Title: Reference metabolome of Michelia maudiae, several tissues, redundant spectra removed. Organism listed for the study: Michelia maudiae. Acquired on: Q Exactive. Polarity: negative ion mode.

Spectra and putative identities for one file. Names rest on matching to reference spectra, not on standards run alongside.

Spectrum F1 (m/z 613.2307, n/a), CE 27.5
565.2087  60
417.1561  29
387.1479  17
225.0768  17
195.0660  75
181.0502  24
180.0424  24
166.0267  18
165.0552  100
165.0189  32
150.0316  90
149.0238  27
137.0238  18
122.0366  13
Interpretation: Composition C32H37O12-; not identified further. Likely class: Furanoid lignans.
Annotated peaks: 122.0366 = C7H6O2-•; 137.0238 = C7H5O3-; 149.0238 = C8H5O3-; 150.0316 = C8H6O3-•; 165.0189 = C8H5O4-; 165.0552 = C9H9O3-; 166.0267 = C8H6O4-•; 180.0424 = C9H8O4-•; 181.0502 = C9H9O4-; 195.0660 = C10H11O4-; 225.0768 = C11H13O5-; 417.1561 = C22H25O8- (C10H12O4 lost); 565.2087 = C31H33O10- (CH4O2 lost)

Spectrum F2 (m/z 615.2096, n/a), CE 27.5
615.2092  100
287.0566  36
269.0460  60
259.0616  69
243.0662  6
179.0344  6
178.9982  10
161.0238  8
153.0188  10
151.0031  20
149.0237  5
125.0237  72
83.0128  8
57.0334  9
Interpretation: Ion C31H35O13-, likely [M-H]- of C31H36O13; structure open.
Annotated peaks: 125.0237 = C6H5O3-; 149.0237 = C8H5O3-; 153.0188 = C7H5O4-; 161.0238 = C9H5O3-; 179.0344 = C9H7O4-; 243.0662 = C14H11O4-; 259.0616 = C14H11O5-; 269.0460 = C15H9O5-; 287.0566 = C15H11O6-; 615.2092 = C31H35O13- precursor

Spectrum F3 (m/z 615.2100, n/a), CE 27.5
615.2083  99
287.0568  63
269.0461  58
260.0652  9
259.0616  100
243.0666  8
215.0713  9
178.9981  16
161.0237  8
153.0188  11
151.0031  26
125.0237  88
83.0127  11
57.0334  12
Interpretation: Ion C31H35O13-, likely [M-H]- of C31H36O13; structure open.
Annotated peaks: 125.0237 = C6H5O3-; 153.0188 = C7H5O4-; 161.0237 = C9H5O3-; 215.0713 = C13H11O3-; 243.0666 = C14H11O4-; 259.0616 = C14H11O5-; 269.0461 = C15H9O5-; 287.0568 = C15H11O6-; 615.2083 = C31H35O13- precursor

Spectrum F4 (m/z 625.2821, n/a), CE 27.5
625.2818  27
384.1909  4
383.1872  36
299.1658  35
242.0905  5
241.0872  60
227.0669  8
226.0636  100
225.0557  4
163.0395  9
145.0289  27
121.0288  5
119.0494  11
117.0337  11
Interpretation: No annotation.

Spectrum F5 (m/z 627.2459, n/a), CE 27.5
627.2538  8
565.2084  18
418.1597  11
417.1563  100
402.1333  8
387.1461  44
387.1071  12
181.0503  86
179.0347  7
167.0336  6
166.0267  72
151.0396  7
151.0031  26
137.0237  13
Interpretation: Ion C33H39O12-, likely [M-H]- of C33H40O12; structure open. Likely class: Furanoid lignans.
Annotated peaks: 137.0237 = C7H5O3-; 151.0396 = C8H7O3-; 166.0267 = C8H6O4-•; 179.0347 = C9H7O4-; 181.0503 = C9H9O4-; 387.1461 = C21H23O7-; 417.1563 = C22H25O8-; 565.2084 = C31H33O10- (C2H6O2 lost)

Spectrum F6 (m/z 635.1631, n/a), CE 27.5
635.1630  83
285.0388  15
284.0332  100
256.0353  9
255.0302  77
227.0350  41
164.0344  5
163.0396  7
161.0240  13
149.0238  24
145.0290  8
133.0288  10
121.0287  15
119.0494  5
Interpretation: Ion C29H31O16-, likely [M-H]- of C29H32O16; structure open. Likely class: Flavonoids.
Annotated peaks: 119.0494 = C8H7O-; 133.0288 = C8H5O2-; 145.0290 = C9H5O2-; 149.0238 = C8H5O3-; 161.0240 = C9H5O3-; 163.0396 = C9H7O3-; 227.0350 = C13H7O4-; 284.0332 = C15H8O6-•; 635.1630 = C29H31O16- precursor
Structure candidates for C29H32O16 [M-H]-, most likely first: CC(=O)OCC1OC(Oc2c(-c3ccc(O)cc3)oc3cc(O)cc(O)c3c2=O)C(OC2OC(C)C(O)C(O)C2O)C(O)C1O (in silico) (0.13); Multiflorin A, CC(=O)OCC1OC(OC2C(C)OC(Oc3c(-c4ccc(O)cc4)oc4cc(O)cc(O)c4c3=O)C(O)C2O)C(O)C(O)C1O (0.04); not listed (0.83)

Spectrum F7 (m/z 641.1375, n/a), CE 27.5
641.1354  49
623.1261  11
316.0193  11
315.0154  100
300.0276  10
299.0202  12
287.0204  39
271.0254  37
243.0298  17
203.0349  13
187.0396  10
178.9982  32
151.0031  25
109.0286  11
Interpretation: Ion C27H29O18-, likely [M-H]- of C27H30O18; structure open. Likely class: Flavonoids.
Annotated peaks: 187.0396 = C11H7O3-; 203.0349 = C11H7O4-; 243.0298 = C13H7O5-; 300.0276 = C15H8O7-•; 623.1261 = C27H27O17- (H2O lost); 641.1354 = C27H29O18- precursor

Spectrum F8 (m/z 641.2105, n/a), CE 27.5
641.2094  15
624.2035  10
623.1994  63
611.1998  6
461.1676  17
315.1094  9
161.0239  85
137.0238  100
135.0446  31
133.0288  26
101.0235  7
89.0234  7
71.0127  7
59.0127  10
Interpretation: Formula C28H36F2N4O9S ([M-H]-), rings plus double bonds: 12. No structure assigned.
Annotated peaks: 133.0288 = C8H5O2-; 135.0446 = C8H7O2-; 611.1998 = C27H33F2N4O8S- (CH2O lost); 623.1994 = C28H33F2N4O8S- (H2O lost); 641.2094 = C28H35F2N4O9S- precursor

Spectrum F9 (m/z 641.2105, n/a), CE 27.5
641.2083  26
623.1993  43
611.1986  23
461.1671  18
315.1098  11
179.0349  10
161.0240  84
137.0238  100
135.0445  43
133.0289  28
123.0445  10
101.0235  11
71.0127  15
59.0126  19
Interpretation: Ion C29H37O16-, likely [M-H]- of C29H38O16; structure open.
Annotated peaks: 123.0445 = C7H7O2-; 133.0289 = C8H5O2-; 135.0445 = C8H7O2-; 137.0238 = C7H5O3-; 161.0240 = C9H5O3-; 179.0349 = C9H7O4-; 315.1098 = C14H19O8-; 461.1671 = C20H29O12- (C9H8O4 lost); 611.1986 = C28H35O15- (CH2O lost); 623.1993 = C29H35O15- (H2O lost); 641.2083 = C29H37O16- precursor

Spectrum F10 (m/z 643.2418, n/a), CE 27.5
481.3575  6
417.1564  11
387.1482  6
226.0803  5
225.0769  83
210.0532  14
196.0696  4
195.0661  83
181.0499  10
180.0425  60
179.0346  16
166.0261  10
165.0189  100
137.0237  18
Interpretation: Ion C33H39O13-, likely [M-H]- of C33H40O13; structure open. Likely class: Furanoid lignans.
Annotated peaks: 137.0237 = C7H5O3-; 165.0189 = C8H5O4-; 179.0346 = C9H7O4-; 180.0425 = C9H8O4-•; 181.0499 = C9H9O4-; 195.0661 = C10H11O4-; 210.0532 = C10H10O5-•; 225.0769 = C11H13O5-; 417.1564 = C22H25O8-
Structure candidates for C33H40O13 [M-H]-, most likely first: COc1cc(C(O)C(CO)Oc2c(OC)cc(C3OCC4C(c5cc(OC)c(O)c(OC)c5)OCC34)cc2OC)cc(OC)c1O (0.28); COc1cc(C2OCC3C(c4cc(OC)c(OC(CO)C(O)c5ccc(OC)c(O)c5OC)c(OC)c4)OCC23)cc(OC)c1O (0.12); not listed (0.60)

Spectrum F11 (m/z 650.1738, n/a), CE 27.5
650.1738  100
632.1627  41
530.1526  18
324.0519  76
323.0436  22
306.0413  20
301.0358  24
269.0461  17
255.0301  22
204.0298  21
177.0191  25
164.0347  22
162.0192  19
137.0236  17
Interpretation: Ion C29H32NO16-, likely [M-H]- of C29H33NO16; structure open.
Annotated peaks: 137.0236 = C7H5O3-; 164.0347 = C8H6NO3-; 177.0191 = C9H5O4-; 204.0298 = C10H6NO4-; 269.0461 = C15H9O5-; 301.0358 = C15H9O7-; 323.0436 = C17H9NO6-•; 324.0519 = C17H10NO6-; 530.1526 = C22H28NO14- (C7H4O2 lost); 632.1627 = C29H30NO15- (H2O lost); 650.1738 = C29H32NO16- precursor

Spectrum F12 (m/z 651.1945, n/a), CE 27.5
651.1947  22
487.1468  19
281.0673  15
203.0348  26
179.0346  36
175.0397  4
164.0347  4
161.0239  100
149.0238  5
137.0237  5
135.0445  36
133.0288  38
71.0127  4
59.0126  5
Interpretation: Ion C30H35O16-, likely [M-H]- of C30H36O16; structure open. Likely class: Cinnamic acids and derivatives.
Annotated peaks: 133.0288 = C8H5O2-; 135.0445 = C8H7O2-; 137.0237 = C7H5O3-; 149.0238 = C8H5O3-; 161.0239 = C9H5O3-; 175.0397 = C10H7O3-; 179.0346 = C9H7O4-; 203.0348 = C11H7O4-; 281.0673 = C13H13O7-; 487.1468 = C21H27O13- (C9H8O3 lost); 651.1947 = C30H35O16- precursor

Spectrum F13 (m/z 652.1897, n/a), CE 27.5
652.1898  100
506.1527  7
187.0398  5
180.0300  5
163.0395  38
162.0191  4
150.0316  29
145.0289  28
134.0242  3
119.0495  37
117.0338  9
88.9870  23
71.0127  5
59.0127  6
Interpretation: C32H27FN9O4S- fits the precursor and fragments; [M-H]- of C32H28FN9O4S. Structure not assigned.
Annotated peaks: 88.9870 = C3H2FS-; 134.0242 = C7H4NO2-; 187.0398 = C11H7O3-; 652.1898 = C32H27FN9O4S- precursor

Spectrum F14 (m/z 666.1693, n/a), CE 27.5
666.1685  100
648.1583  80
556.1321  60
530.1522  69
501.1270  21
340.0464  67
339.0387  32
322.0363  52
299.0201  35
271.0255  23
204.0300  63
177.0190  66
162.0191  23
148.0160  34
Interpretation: Ion C25H31F3N5O11S-; neutral C25H32F3N5O11S, RDBE 11; structure open.
Annotated peaks: 648.1583 = C25H29F3N5O10S- (H2O lost); 666.1685 = C25H31F3N5O11S- precursor

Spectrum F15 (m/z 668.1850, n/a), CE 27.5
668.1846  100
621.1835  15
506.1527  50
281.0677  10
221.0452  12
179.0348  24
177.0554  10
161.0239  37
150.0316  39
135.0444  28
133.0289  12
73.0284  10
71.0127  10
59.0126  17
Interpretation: Unassigned.

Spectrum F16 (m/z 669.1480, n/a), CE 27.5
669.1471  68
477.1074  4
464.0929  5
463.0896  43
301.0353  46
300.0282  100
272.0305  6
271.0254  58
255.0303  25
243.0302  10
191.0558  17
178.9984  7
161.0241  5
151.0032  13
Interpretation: Ion C32H29O16-, likely [M-H]- of C32H30O16; structure open. Likely class: Flavonoids.
Annotated peaks: 161.0241 = C9H5O3-; 191.0558 = C7H11O6-; 243.0302 = C13H7O5-; 300.0282 = C15H8O7-•; 301.0353 = C15H9O7-; 463.0896 = C21H19O12-; 669.1471 = C32H29O16- precursor
Structure candidates for C32H30O16 [M-H]-, most likely first: COc1cc(C=CC(=O)OCC2OC(Oc3c(-c4ccc(O)c(O)c4)oc4cc(O)cc(O)c4c3=O)C(O)C(O)C2O)cc(OC)c1O (0.49); COc1cc(C=CC(=O)OC2C(Oc3c(-c4ccc(O)c(O)c4)oc4cc(O)cc(O)c4c3=O)OC(CO)C(O)C2O)cc(OC)c1O (0.04); not listed (0.47)

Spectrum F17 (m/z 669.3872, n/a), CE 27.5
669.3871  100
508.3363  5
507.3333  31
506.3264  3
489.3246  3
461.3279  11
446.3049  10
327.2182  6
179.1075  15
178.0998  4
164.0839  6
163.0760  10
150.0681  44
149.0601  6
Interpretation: Ion C35H57O12-, likely [M-H]- of C35H58O12; structure open.
Annotated peaks: 149.0601 = C9H9O2-; 150.0681 = C9H10O2-•; 163.0760 = C10H11O2-; 164.0839 = C10H12O2-•; 179.1075 = C11H15O2-; 327.2182 = C18H31O5-; 446.3049 = C27H42O5-•; 461.3279 = C28H45O5-; 489.3246 = C29H45O6- (C6H12O6 lost); 507.3333 = C29H47O7- (C6H10O5 lost); 669.3871 = C35H57O12- precursor

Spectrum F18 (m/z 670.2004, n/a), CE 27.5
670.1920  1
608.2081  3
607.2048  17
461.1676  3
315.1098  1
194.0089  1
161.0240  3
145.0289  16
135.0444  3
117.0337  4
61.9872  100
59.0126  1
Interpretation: No confident match or formula.

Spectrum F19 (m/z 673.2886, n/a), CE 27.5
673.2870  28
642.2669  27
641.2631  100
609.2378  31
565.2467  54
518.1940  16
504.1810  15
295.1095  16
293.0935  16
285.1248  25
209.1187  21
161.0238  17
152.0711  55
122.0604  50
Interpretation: Ion C36H41N4O9-, likely [M-H]- of C36H42N4O9; structure open. Likely class: Tetrapyrroles and derivatives.
Annotated peaks: 122.0604 = C7H8NO-; 152.0711 = C8H10NO2-; 161.0238 = C9H5O3-; 209.1187 = C12H17O3-; 285.1248 = C16H17N2O3-; 293.0935 = C17H13N2O3-; 295.1095 = C17H15N2O3-; 504.1810 = C29H28O8-•; 518.1940 = C28H28N3O7- (C8H13NO2 lost); 641.2631 = C35H37N4O8- (CH4O lost); 673.2870 = C36H41N4O9- precursor

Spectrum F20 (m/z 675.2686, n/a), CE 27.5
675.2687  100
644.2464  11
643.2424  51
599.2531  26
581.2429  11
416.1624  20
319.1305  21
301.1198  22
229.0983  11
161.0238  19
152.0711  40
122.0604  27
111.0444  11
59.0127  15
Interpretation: Ion C35H39N4O10-, likely [M-H]- of C35H40N4O10; structure open. Likely class: Tetrapyrroles and derivatives.
Annotated peaks: 152.0711 = C8H10NO2-; 161.0238 = C9H5O3-; 229.0983 = C13H13N2O2-; 301.1198 = C16H17N2O4-; 319.1305 = C16H19N2O5-; 416.1624 = C24H22N3O4-; 581.2429 = C33H33N4O6- (C2H6O4 lost); 599.2531 = C33H35N4O7- (C2H4O3 lost); 643.2424 = C34H35N4O9- (CH4O lost); 675.2687 = C35H39N4O10- precursor
Structure candidates for C35H40N4O10 [M-H]-, most likely first: Ep-PxB-3, COC(=O)C1C(=O)c2c([nH]c(Cc3[nH]c(C=O)c(C)c3CCO)c2C)C1c1[nH]c(C=C2NC(=O)C(C(O)CO)=C2C)c(C)c1CCC(=O)O (in silico) (0.18); not listed (0.82)

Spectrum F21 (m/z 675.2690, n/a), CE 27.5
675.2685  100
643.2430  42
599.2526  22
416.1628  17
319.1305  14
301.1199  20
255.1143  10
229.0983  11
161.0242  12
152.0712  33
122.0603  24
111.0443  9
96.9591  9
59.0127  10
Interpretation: Ion C35H39N4O10-, likely [M-H]- of C35H40N4O10; structure open. Likely class: Tetrapyrroles and derivatives.
Annotated peaks: 111.0443 = C4H5N3O-•; 152.0712 = C8H10NO2-; 161.0242 = C9H5O3-; 229.0983 = C13H13N2O2-; 255.1143 = C15H15N2O2-; 301.1199 = C16H17N2O4-; 319.1305 = C16H19N2O5-; 416.1628 = C24H22N3O4-; 599.2526 = C33H35N4O7- (C2H4O3 lost); 643.2430 = C34H35N4O9- (CH4O lost); 675.2685 = C35H39N4O10- precursor
Structure candidates for C35H40N4O10 [M-H]-, most likely first: Ep-PxB-3, COC(=O)C1C(=O)c2c([nH]c(Cc3[nH]c(C=O)c(C)c3CCO)c2C)C1c1[nH]c(C=C2NC(=O)C(C(O)CO)=C2C)c(C)c1CCC(=O)O (in silico) (0.18); not listed (0.82)

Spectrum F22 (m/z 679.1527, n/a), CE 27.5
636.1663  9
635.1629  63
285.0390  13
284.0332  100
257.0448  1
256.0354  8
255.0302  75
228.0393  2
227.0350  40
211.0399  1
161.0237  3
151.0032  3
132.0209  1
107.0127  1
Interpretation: Ion C30H31O18-, likely [M-H]- of C30H32O18; structure open. Likely class: Flavonoids.
Annotated peaks: 227.0350 = C13H7O4-; 284.0332 = C15H8O6-•; 635.1629 = C29H31O16- (CO2 lost)
Structure candidates for C30H32O18 [M-H]-, most likely first: Kaempferol 3-(6G-malonylneohesperidoside), CC1OC(OC2C(Oc3c(-c4ccc(O)cc4)oc4cc(O)cc(O)c4c3=O)OC(COC(=O)CC(=O)O)C(O)C2O)C(O)C(O)C1O (0.44); not listed (0.56)

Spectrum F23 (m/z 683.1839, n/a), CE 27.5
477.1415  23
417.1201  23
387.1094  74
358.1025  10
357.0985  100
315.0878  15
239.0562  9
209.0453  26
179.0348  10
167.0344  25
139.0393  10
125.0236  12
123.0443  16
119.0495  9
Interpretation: Ion C30H35O18-, likely [M-H]- of C30H36O18; structure open.
Annotated peaks: 119.0495 = C8H7O-; 125.0236 = C6H5O3-; 139.0393 = C7H7O3-; 167.0344 = C8H7O4-; 179.0348 = C9H7O4-; 209.0453 = C10H9O5-; 239.0562 = C11H11O6-; 315.0878 = C17H15O6-; 357.0985 = C19H17O7-; 387.1094 = C20H19O8-; 417.1201 = C21H21O9-; 477.1415 = C23H25O11-

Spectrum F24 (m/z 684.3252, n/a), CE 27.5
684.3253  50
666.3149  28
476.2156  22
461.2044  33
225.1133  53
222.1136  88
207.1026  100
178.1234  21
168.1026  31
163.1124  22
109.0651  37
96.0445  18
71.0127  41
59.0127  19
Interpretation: Ion C34H45F2N7O4P-; neutral C34H46F2N7O4P, RDBE 15; structure open.
Annotated peaks: 666.3149 = C34H43F2N7O3P- (H2O lost); 684.3253 = C34H45F2N7O4P- precursor

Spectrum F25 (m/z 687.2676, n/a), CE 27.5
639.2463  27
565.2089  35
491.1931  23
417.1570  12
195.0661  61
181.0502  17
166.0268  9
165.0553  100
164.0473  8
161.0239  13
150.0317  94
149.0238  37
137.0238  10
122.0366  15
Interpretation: Composition C35H43O14-; not identified further.
Annotated peaks: 122.0366 = C7H6O2-•; 137.0238 = C7H5O3-; 149.0238 = C8H5O3-; 150.0317 = C8H6O3-•; 161.0239 = C9H5O3-; 165.0553 = C9H9O3-; 181.0502 = C9H9O4-; 195.0661 = C10H11O4-; 417.1570 = C22H25O8-; 491.1931 = C25H31O10- (C10H12O4 lost); 565.2089 = C31H33O10- (C4H10O4 lost); 639.2463 = C34H39O12- (CH4O2 lost)

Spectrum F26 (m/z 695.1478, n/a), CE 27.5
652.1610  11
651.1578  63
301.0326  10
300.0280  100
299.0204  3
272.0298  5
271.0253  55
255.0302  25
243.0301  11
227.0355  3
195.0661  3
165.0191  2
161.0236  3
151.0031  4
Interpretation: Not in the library, but it fragments like Quercetin 3-O-malonylglucoside (O=C(O)CC(=O)OCC1OC(Oc2c(-c3ccc(O)c(O)c3)oc3cc(O)cc(O)c3c2=O)C(O)C(O)C1O) offset by +146.0579 = +C6H10O4. (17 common, 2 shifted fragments) That gives C30H32O19 ([M-H]-). Treat the relationship as a lead only.
Annotated peaks: 227.0355 = C13H7O4-; 243.0301 = C13H7O5-; 300.0280 = C15H8O7-•; 651.1578 = C29H31O17- (CO2 lost)

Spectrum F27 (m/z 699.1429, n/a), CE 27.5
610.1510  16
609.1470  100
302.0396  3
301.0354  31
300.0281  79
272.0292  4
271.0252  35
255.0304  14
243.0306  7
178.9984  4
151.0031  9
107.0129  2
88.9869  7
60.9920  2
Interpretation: Ion C29H31O20-, likely [M+HCOO]- of C28H30O18; structure open. Likely class: Flavonoids.
Annotated peaks: 243.0306 = C13H7O5-; 300.0281 = C15H8O7-•; 301.0354 = C15H9O7-; 609.1470 = C27H29O16- (C2H2O4 lost)

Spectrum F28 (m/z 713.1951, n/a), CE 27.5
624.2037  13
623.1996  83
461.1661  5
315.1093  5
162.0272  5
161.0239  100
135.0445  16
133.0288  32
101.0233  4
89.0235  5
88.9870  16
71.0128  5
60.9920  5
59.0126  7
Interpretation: Composition C31H37O19-; not identified further.
Annotated peaks: 133.0288 = C8H5O2-; 135.0445 = C8H7O2-; 161.0239 = C9H5O3-; 315.1093 = C14H19O8-; 461.1661 = C20H29O12-; 623.1996 = C29H35O15- (C2H2O4 lost)

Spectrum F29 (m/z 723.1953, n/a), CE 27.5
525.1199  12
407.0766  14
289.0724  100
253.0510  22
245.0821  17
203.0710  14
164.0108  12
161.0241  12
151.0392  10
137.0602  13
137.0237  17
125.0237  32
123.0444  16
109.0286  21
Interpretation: Ion C36H35O16-, likely [M-H]- of C36H36O16; structure open. Likely class: Flavonoids.
Annotated peaks: 123.0444 = C7H7O2-; 125.0237 = C6H5O3-; 137.0237 = C7H5O3-; 137.0602 = C8H9O2-; 161.0241 = C9H5O3-; 203.0710 = C12H11O3-; 245.0821 = C14H13O4-; 253.0510 = C15H9O4-; 289.0724 = C15H13O6-; 407.0766 = C22H15O8-; 525.1199 = C30H21O9- (C6H14O7 lost)

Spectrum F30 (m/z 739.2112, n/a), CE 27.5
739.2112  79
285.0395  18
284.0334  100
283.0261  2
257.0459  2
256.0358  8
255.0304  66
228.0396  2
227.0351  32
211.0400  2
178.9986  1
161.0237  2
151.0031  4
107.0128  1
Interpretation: Clitorin, C33H40O19, [M-H]-, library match (level 2). SMILES CC1OC(OCC2OC(Oc3c(-c4ccc(O)cc4)oc4cc(O)cc(O)c4c3=O)C(OC3OC(C)C(O)C(O)C3O)C(O)C2O)C(O)C(O)C1O A positional isomer or stereoisomer could give the same spectrum. (Phenylpropanoids and polyketides / Flavonoids).
Annotated peaks: 211.0400 = C13H7O3-; 227.0351 = C13H7O4-; 257.0459 = C14H9O5-; 284.0334 = C15H8O6-•; 739.2112 = C33H39O19- precursor
